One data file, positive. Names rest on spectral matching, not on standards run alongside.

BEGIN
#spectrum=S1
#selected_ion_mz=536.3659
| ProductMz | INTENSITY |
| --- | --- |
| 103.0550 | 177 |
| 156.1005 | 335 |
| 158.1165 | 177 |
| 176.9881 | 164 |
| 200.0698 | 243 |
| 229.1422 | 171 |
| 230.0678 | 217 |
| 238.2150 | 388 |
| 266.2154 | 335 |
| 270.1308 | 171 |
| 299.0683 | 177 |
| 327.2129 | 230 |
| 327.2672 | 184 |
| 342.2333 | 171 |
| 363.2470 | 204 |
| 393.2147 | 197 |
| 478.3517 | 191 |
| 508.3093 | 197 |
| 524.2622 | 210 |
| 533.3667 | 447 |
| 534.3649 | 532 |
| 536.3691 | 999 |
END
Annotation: Not annotated. RT = 629 s

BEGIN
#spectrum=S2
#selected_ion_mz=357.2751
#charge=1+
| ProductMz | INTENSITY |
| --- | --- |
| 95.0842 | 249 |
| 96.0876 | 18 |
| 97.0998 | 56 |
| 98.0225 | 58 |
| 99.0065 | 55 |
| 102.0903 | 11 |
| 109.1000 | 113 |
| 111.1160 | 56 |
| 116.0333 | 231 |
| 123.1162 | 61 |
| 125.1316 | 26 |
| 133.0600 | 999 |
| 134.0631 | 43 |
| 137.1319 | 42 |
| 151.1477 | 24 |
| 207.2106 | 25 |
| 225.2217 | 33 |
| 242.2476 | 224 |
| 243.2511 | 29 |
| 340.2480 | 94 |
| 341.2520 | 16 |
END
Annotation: Likely formula C19H36N2O4 ([M+H]+, ion C19H37N2O4+). Likely class: Carboxylic acids and derivatives. Estimated probability 1.00. RT = 632 s.
Peak formulas, by exact mass: 95.0842 C7H11+; 97.0998 C7H13+; 98.0225 C4H4NO2+; 99.0065 C4H3O3+; 109.1000 C8H13+; 111.1160 C8H15+; 116.0333 C4H6NO3+; 123.1162 C9H15+; 133.0600 C4H9N2O3+; 137.1319 C10H17+; 242.2476 C15H32NO+; 340.2480 C19H34NO4+ loss of NH3

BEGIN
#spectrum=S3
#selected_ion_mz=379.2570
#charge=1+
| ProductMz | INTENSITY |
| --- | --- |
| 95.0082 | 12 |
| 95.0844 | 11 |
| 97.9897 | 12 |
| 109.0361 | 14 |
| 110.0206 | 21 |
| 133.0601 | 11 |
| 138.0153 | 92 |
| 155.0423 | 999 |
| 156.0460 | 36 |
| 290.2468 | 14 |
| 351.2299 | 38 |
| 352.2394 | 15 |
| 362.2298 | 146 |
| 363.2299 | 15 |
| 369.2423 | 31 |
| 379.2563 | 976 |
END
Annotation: Likely formula C19H36N2O4 ([M+Na]+, ion C19H36N2NaO4+). Likely class: Carboxylic acids and derivatives. Estimated probability 1.00. RT = 637 s.
Peak formulas, by exact mass: 138.0153 C4H5NNaO3+; 155.0423 C4H8N2NaO3+; 362.2298 C19H33NNaO4+ loss of NH3; 379.2563 C19H36N2NaO4+ (precursor)
Ranked candidates for C19H36N2O4 [M+Na]+: 4-amino-4-oxo-2-(pentadecanoylamino)butanoic acid, CCCCCCCCCCCCCCC(=O)NC(CC(N)=O)C(=O)O (in silico), p=0.09; not listed, p=0.91

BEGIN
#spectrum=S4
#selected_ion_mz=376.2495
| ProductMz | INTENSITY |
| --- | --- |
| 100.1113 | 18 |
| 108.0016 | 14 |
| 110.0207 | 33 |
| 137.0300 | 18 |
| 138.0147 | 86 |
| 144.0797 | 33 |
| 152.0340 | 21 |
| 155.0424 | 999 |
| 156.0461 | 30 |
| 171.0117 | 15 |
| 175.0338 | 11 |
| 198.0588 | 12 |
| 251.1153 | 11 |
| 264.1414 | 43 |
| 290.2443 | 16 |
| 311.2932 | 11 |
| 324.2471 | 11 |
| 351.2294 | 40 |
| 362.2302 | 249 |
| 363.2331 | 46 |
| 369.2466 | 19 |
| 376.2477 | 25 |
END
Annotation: Unassigned. RT = 640 s

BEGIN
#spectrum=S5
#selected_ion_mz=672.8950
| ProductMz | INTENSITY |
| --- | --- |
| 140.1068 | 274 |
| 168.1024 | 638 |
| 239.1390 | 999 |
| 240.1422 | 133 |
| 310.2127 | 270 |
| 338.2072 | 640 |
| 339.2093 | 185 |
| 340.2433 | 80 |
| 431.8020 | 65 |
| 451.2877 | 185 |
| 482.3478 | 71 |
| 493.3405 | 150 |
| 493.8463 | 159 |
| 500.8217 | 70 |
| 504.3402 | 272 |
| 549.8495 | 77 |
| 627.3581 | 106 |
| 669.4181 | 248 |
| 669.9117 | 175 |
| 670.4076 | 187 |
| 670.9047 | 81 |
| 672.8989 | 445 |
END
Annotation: No confident match or formula. RT = 640 s

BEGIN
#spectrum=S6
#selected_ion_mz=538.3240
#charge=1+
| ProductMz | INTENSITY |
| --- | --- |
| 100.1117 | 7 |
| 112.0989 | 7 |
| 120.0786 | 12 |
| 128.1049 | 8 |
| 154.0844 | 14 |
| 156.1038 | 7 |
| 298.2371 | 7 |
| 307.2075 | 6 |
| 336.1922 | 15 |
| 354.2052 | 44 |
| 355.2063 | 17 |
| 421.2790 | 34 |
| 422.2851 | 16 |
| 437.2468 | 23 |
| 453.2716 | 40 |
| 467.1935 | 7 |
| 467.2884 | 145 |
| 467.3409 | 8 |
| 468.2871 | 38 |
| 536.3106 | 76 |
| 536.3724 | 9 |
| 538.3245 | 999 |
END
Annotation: Likely formula C29H45N3O5 ([M+Na]+, ion C29H45N3NaO5+). Another ion of the same compound would help confirm this. Estimated probability 0.93. RT = 649 s.
Peak formulas, by exact mass: 100.1117 C6H14N+; 120.0786 C6H11NNa+; 128.1049 C7H14NO+; 154.0844 C8H12NO2+; 298.2371 C17H32NO3+; 354.2052 C22H28NO3+; 467.2884 C28H39N2O4+ loss of CH6NNaO; 538.3245 C29H45N3NaO5+ (precursor)

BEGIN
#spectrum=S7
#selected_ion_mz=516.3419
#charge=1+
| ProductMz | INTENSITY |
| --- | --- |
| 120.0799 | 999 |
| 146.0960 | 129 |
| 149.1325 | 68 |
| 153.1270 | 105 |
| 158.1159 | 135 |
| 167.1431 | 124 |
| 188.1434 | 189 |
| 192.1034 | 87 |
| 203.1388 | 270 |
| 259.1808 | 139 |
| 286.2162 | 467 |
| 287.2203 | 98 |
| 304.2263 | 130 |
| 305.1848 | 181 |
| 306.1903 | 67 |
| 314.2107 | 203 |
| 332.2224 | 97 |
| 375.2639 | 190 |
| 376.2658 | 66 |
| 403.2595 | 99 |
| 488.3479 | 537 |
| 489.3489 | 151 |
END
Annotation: Likely formula C29H45N3O5 ([M+H]+, ion C29H46N3O5+). Likely class: Peptidomimetics. Estimated probability 0.99. RT = 650 s.
Peak formulas, by exact mass: 120.0799 C8H10N+; 146.0960 C10H12N+; 149.1325 C11H17+; 153.1270 C10H17O+; 158.1159 C8H16NO2+; 167.1431 C11H19O+; 188.1434 C13H18N+; 203.1388 C9H19N2O3+; 286.2162 C19H28NO+; 304.2263 C19H30NO2+; 305.1848 C17H25N2O3+; 314.2107 C20H28NO2+; 403.2595 C28H35O2+; 488.3479 C28H46N3O4+ loss of CO

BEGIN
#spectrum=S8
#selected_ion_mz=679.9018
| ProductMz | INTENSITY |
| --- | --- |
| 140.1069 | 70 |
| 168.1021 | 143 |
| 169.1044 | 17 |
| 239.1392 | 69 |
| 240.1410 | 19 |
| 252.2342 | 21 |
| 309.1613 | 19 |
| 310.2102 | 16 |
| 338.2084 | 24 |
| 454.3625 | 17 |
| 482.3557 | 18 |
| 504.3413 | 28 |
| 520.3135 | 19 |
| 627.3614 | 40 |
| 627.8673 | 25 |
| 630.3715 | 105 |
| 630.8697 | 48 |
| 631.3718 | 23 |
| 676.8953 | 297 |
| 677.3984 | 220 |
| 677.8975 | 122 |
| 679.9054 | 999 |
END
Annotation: No confident match or formula. RT = 654 s

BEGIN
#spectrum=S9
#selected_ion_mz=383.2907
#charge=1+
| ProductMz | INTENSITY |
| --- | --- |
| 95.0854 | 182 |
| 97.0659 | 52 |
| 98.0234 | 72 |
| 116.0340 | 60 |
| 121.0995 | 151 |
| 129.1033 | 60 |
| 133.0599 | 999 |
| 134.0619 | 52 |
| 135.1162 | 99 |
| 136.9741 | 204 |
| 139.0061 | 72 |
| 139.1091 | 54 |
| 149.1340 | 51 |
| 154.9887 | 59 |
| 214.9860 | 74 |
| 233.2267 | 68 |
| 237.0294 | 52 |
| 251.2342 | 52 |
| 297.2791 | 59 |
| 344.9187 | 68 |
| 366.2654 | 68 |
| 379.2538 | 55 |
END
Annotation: Likely formula C21H38N2O4 ([M+H]+, ion C21H39N2O4+). Likely class: Carboxylic acids and derivatives. Estimated probability 0.97. RT = 660 s.
Peak formulas, by exact mass: 95.0854 C7H11+; 98.0234 C4H4NO2+; 116.0340 C4H6NO3+; 121.0995 C9H13+; 133.0599 C4H9N2O3+; 135.1162 C10H15+; 251.2342 C17H31O+

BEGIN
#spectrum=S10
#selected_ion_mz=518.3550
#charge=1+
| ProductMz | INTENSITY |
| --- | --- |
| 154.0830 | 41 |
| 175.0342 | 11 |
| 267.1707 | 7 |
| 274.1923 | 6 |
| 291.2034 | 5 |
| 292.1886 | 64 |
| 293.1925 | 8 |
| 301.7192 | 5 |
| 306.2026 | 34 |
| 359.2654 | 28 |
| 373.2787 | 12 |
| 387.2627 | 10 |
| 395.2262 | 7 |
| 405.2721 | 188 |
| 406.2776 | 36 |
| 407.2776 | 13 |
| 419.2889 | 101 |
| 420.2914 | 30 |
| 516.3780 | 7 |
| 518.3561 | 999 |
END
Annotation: Likely formula C27H49N3O5 ([M+Na]+, ion C27H49N3NaO5+). Likely class: Carboxylic acids and derivatives. Estimated probability 0.98. RT = 666 s.
Peak formulas, by exact mass: 154.0830 C6H13NNaO2+; 292.1886 C17H26NO3+; 373.2787 C21H38N2NaO2+; 419.2889 C24H39N2O4+ loss of C3H10NNaO; 518.3561 C27H49N3NaO5+ (precursor)

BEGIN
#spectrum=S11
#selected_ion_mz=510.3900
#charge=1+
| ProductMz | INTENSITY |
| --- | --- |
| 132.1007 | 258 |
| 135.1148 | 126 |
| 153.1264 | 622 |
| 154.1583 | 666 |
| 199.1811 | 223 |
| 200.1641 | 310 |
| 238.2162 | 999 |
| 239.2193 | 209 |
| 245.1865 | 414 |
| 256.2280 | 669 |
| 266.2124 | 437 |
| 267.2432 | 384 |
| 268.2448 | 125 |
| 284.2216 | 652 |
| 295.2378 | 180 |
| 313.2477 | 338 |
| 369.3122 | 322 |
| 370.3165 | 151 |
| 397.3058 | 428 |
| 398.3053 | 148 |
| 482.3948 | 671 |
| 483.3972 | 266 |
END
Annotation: Likely formula C28H51N3O5 ([M+H]+, ion C28H52N3O5+). Estimated probability 1.00. RT = 667 s.
Peak formulas, by exact mass: 132.1007 C6H14NO2+; 135.1148 C10H15+; 153.1264 C10H17O+; 154.1583 C10H20N+; 200.1641 C11H22NO2+; 238.2162 C15H28NO+; 245.1865 C15H23N3+•; 267.2432 C16H31N2O+; 284.2216 C16H30NO3+; 295.2378 C17H31N2O2+; 313.2477 C17H33N2O3+; 369.3122 C26H41O+; 398.3053 C26H40NO2+; 482.3948 C27H52N3O4+ loss of CO

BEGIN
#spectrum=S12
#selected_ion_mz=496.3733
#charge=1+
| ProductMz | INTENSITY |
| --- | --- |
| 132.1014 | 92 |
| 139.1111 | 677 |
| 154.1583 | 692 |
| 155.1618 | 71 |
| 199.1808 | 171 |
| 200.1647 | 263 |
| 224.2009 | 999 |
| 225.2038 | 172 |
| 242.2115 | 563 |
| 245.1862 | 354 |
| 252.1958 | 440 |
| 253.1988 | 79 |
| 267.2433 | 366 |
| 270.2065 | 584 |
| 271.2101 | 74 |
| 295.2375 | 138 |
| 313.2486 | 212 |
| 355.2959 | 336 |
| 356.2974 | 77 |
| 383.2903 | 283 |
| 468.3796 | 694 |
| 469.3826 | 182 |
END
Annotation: Ion formula C27H50N3O5+; adduct and structure open. Likely class: Peptidomimetics. Estimated probability 1.00. RT = 669 s.
Peak formulas, by exact mass: 132.1014 C6H14NO2+; 139.1111 C9H15O+; 154.1583 C10H20N+; 224.2009 C14H26NO+; 242.2115 C14H28NO2+; 245.1862 C15H23N3+•; 252.1958 C15H26NO2+; 295.2375 C17H31N2O2+; 313.2486 C17H33N2O3+; 355.2959 C25H39O+; 468.3796 C26H50N3O4+ loss of CO

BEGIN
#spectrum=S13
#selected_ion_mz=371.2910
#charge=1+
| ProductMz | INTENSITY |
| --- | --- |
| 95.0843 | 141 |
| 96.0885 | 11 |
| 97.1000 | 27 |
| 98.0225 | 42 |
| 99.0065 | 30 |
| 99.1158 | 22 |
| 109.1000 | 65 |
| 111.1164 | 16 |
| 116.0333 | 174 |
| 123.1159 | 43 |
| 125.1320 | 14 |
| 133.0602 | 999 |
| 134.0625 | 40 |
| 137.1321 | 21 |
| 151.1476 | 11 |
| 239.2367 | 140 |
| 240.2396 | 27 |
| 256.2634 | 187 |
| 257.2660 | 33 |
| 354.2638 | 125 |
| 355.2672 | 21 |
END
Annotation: Level 2: C20H38N2O4 | [M+H]+ | C(CCCCCCCCCCCCCC)C(=O)NC(CC(N)=O)C(=O)O The spectrum does not place double bonds or branches. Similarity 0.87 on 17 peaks. RT = 679 s.
Peak formulas, by exact mass: 95.0843 C7H11+; 97.1000 C7H13+; 98.0225 C4H4NO2+; 99.0065 C4H3O3+; 99.1158 C7H15+; 109.1000 C8H13+; 111.1164 C8H15+; 116.0333 C4H6NO3+; 123.1159 C9H15+; 133.0602 C4H9N2O3+; 137.1321 C10H17+; 151.1476 C11H19+; 239.2367 C16H31O+; 256.2634 C16H34NO+; 354.2638 C20H36NO4+ loss of NH3

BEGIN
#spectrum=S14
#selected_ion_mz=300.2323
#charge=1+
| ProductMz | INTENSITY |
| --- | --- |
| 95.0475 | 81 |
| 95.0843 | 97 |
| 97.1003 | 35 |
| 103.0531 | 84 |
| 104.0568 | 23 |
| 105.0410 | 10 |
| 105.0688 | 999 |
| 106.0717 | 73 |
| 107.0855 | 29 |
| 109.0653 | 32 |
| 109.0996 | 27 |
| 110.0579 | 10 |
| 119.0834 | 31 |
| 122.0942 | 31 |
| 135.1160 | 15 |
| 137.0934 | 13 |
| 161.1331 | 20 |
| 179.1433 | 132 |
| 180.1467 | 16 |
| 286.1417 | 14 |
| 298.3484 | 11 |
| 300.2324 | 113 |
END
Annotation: Ion formula C20H30NO+; adduct and structure open. Estimated probability 1.00. RT = 685 s.
Peak formulas, by exact mass: 95.0475 C6H7O+; 95.0843 C7H11+; 103.0531 C8H7+; 105.0688 C8H9+; 300.2324 C20H30NO+ (precursor)

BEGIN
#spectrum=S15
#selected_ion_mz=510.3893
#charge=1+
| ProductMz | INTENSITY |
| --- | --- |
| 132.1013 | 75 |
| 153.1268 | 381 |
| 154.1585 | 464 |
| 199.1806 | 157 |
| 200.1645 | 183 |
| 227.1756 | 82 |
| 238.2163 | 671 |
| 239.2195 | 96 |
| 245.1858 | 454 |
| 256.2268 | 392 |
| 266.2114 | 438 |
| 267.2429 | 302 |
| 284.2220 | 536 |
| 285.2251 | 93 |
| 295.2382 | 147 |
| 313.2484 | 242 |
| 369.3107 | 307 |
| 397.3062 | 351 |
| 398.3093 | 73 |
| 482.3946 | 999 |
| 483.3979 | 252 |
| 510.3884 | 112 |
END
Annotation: Ion formula C28H52N3O5+; adduct and structure open. Likely class: Peptidomimetics. Estimated probability 1.00. RT = 703 s.
Peak formulas, by exact mass: 132.1013 C6H14NO2+; 153.1268 C10H17O+; 154.1585 C10H20N+; 199.1806 C11H23N2O+; 200.1645 C11H22NO2+; 238.2163 C15H28NO+; 245.1858 C12H25N2O3+; 256.2268 C15H30NO2+; 266.2114 C16H28NO2+; 267.2429 C16H31N2O+; 284.2220 C16H30NO3+; 295.2382 C17H31N2O2+; 313.2484 C17H33N2O3+; 482.3946 C27H52N3O4+ loss of CO; 510.3884 C28H52N3O5+ (precursor)

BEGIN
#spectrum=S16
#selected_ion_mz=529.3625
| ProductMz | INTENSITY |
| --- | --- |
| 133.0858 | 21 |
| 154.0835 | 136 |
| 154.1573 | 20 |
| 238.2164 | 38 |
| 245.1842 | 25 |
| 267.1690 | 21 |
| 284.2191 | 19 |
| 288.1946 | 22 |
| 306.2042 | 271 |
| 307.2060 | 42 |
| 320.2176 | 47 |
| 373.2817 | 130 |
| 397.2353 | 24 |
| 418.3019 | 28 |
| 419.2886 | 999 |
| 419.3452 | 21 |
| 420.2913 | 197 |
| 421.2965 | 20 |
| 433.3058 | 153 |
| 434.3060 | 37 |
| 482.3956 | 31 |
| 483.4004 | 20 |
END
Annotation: No annotation. RT = 706 s

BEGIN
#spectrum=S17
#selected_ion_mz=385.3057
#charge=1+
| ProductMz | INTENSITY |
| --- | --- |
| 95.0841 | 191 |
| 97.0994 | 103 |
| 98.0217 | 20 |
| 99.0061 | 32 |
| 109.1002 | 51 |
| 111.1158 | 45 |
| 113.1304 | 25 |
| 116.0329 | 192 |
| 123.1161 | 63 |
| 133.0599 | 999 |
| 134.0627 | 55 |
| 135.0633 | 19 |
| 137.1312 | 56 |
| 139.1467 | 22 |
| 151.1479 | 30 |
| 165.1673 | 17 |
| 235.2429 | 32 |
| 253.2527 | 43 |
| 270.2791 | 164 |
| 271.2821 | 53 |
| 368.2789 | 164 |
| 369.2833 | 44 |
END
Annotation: Likely formula C21H40N2O4 ([M+H]+, ion C21H41N2O4+). Likely class: Carboxylic acids and derivatives. Estimated probability 1.00. RT = 707 s.
Peak formulas, by exact mass: 95.0841 C7H11+; 97.0994 C7H13+; 109.1002 C8H13+; 111.1158 C8H15+; 116.0329 C4H6NO3+; 123.1161 C9H15+; 133.0599 C4H9N2O3+; 137.1312 C10H17+; 253.2527 C17H33O+; 270.2791 C17H36NO+; 368.2789 C21H38NO4+ loss of NH3

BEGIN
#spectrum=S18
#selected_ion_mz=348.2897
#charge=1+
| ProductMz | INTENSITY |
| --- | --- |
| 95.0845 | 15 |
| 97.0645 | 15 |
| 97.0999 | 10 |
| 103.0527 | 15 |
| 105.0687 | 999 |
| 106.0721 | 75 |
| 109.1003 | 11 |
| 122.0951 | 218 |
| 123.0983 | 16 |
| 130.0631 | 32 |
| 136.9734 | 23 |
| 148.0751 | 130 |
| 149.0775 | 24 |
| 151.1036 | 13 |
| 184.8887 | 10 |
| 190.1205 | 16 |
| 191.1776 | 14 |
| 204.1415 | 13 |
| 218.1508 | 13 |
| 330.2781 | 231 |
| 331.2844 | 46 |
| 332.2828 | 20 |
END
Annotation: Neutral formula C22H37NO2 ([M+H]+); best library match 3-hydroxytetradecanoyl phenethylamine, SMILES CCCCCCCCCCCC(O)CC(=O)NCCc1ccccc1. The spectrum does not place double bonds or branches. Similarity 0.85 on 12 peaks. RT = 708 s.
Peak formulas, by exact mass: 95.0845 C7H11+; 97.0645 C6H9O+; 97.0999 C7H13+; 105.0687 C8H9+; 109.1003 C8H13+; 122.0951 C8H12N+; 130.0631 C9H8N+; 148.0751 C9H10NO+; 190.1205 C12H16NO+; 191.1776 C14H23+; 330.2781 C22H36NO+ loss of H2O

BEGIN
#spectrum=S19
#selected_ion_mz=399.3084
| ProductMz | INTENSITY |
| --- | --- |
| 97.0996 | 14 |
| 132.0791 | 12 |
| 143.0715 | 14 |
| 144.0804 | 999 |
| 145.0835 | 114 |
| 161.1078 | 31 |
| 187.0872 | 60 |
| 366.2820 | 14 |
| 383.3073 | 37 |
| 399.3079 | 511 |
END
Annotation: No annotation. RT = 713 s

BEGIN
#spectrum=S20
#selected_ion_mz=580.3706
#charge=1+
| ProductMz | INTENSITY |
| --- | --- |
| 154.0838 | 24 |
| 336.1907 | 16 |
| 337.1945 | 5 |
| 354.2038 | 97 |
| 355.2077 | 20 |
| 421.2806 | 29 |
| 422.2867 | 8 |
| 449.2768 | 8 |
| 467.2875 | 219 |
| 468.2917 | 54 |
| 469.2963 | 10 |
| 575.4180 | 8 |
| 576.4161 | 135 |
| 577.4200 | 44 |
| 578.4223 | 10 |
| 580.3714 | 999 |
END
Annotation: Likely formula C32H51N3O5 ([M+Na]+, ion C32H51N3NaO5+). Likely class: Peptidomimetics. Another ion of the same compound would help confirm this. Estimated probability 0.93. RT = 718 s.
Peak formulas, by exact mass: 154.0838 C6H13NNaO2+; 580.3714 C32H51N3NaO5+ (precursor)

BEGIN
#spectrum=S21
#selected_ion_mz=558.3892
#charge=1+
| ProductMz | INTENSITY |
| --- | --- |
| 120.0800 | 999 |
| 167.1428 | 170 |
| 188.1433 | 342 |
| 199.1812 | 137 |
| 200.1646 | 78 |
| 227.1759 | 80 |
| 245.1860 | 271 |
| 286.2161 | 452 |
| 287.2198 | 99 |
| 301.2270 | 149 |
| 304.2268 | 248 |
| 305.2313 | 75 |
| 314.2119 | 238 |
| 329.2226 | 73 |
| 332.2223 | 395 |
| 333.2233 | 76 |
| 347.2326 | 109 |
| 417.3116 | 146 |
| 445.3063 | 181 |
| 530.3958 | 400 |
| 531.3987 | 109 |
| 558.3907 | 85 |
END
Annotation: Likely formula C32H51N3O5 ([M+H]+, ion C32H52N3O5+). Likely class: Peptidomimetics. Estimated probability 0.99. RT = 718 s.
Peak formulas, by exact mass: 120.0800 C8H10N+; 167.1428 C11H19O+; 188.1433 C13H18N+; 200.1646 C11H22NO2+; 245.1860 C12H25N2O3+; 286.2161 C19H28NO+; 301.2270 C19H29N2O+; 304.2268 C19H30NO2+; 347.2326 C20H31N2O3+; 417.3116 C30H41O+; 558.3907 C32H52N3O5+ (precursor)

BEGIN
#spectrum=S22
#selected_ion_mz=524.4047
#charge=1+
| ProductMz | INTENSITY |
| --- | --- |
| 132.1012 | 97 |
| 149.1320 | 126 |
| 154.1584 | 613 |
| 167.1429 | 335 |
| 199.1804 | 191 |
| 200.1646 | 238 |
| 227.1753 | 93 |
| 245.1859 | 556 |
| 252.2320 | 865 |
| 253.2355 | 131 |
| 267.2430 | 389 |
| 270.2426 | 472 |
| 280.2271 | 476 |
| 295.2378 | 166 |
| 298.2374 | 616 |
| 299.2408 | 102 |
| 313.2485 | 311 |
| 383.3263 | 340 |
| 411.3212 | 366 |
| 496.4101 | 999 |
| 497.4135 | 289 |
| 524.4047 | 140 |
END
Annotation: [M+H]+, C29H53N3O5, CCCCCCCCC1CC(=O)NC(CC(C)C)C(=O)NC(CC(C)C)C(=O)NC(CC(C)C)C(=O)O1, Xefoampeptide E [level 2] Regioisomers cannot be ruled out by MS2. RT = 722 s.
Peak formulas, by exact mass: 132.1012 C6H14NO2+; 149.1320 C11H17+; 154.1584 C10H20N+; 167.1429 C11H19O+; 199.1804 C11H23N2O+; 200.1646 C11H22NO2+; 227.1753 C12H23N2O2+; 245.1859 C12H25N2O3+; 252.2320 C16H30NO+; 267.2430 C16H31N2O+; 270.2426 C16H32NO2+; 280.2271 C17H30NO2+; 295.2378 C17H31N2O2+; 298.2374 C17H32NO3+; 313.2485 C17H33N2O3+; 496.4101 C28H54N3O4+ loss of CO; 524.4047 C29H54N3O5+ (precursor)

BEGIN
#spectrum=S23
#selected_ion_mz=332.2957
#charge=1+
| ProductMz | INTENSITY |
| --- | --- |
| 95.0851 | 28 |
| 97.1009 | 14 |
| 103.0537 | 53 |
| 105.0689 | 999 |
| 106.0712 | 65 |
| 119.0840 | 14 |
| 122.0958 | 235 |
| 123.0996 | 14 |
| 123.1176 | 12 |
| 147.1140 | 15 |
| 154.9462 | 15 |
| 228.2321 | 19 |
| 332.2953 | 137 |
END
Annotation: Likely formula C22H37NO ([M+H]+, ion C22H38NO+). Likely class: Fatty Acyls. Estimated probability 1.00. RT = 784 s.
Peak formulas, by exact mass: 103.0537 C8H7+; 105.0689 C8H9+; 122.0958 C8H12N+; 332.2953 C22H38NO+ (precursor)

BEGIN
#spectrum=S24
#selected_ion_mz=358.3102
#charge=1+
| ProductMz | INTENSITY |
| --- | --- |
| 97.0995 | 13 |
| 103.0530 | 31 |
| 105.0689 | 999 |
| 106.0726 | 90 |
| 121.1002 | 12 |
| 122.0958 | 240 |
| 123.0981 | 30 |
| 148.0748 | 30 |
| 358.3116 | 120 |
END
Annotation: Likely formula C24H39NO ([M+H]+, ion C24H40NO+). Estimated probability 0.82. RT = 794 s.
Peak formulas, by exact mass: 105.0689 C8H9+; 122.0958 C8H12N+; 358.3116 C24H40NO+ (precursor)

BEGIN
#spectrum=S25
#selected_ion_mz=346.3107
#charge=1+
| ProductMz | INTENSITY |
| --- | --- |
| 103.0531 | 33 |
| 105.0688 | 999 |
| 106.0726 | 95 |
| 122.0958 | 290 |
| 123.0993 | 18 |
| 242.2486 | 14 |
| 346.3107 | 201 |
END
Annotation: Likely formula C23H39NO ([M+H]+, ion C23H40NO+). Likely class: Fatty Acyls. Estimated probability 1.00. RT = 805 s.
Peak formulas, by exact mass: 105.0688 C8H9+; 122.0958 C8H12N+; 346.3107 C23H40NO+ (precursor)
Ranked candidates for C23H39NO [M+H]+: N-(2-phenylethyl)pentadecanamide, CCCCCCCCCCCCCCC(=O)NCCc1ccccc1, p=0.05; not listed, p=0.95

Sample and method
Organism or sample type: Photorhabdus or Xenorhabdus
MS platform: impact
Preparation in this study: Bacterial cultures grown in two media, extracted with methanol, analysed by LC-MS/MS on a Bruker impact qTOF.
Extract: methanol
Material: bacterial culture extract
Method: Bruker impact qTOF LC-MS/MS
Study: PhotoXeno Thai screen
Repository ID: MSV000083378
